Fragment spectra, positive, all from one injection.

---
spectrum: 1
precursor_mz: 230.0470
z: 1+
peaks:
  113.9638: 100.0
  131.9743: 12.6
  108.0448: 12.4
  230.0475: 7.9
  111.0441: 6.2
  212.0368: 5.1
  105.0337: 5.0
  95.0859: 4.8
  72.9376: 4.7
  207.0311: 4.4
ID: Level 4: C9H11NO4S | [M+H]+. tR 6.0 min.

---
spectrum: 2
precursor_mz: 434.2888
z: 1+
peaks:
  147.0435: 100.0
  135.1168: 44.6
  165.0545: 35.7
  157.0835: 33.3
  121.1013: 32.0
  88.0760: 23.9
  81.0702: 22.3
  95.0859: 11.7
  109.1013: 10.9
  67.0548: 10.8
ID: Ion formula C25H40NO5+; adduct and structure open. tR 10.0 min.

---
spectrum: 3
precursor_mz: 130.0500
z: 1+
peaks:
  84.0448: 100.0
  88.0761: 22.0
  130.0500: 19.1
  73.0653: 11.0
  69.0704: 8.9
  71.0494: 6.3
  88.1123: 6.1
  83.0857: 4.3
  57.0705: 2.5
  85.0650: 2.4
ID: Ion formula C5H8NO3+; adduct and structure open. tR 2.1 min.
Possible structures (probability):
- glutamic acid, NC(CCC(=O)O)C(=O)O as [M+H-H2O]+ (0.30)
- Pyroglutamic acid, O=C1CCC(C(=O)O)N1 as [M+H]+ (0.08)
- 4-hydroxy-2,3-dihydro-1H-pyrrole-2-carboxylic acid, O=C(O)C1CC(O)=CN1 as [M+H]+ (0.04)
- something else (0.58)

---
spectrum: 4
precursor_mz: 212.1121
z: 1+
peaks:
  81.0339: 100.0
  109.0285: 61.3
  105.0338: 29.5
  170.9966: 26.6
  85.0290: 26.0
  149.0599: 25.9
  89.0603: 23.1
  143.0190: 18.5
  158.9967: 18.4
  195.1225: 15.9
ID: Ion C7H18NO6+, likely [M+NH4]+ of C7H14O6; structure open. tR 1.5 min.
Possible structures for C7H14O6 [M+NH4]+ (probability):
- Quebrachitol, COC1C(O)C(O)C(O)C(O)C1O (0.14)
- Methyl beta-galactoside, COC1OC(CO)C(O)C(O)C1O (0.05)
- something else (0.81)

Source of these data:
Organisms in the study include: Bacteria, Fungi
Mass spectrometer: Q Exactive Plus
Material: building material coupon swab
Setting: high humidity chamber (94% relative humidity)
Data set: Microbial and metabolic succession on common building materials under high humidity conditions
Tags: metabolomics, built environment
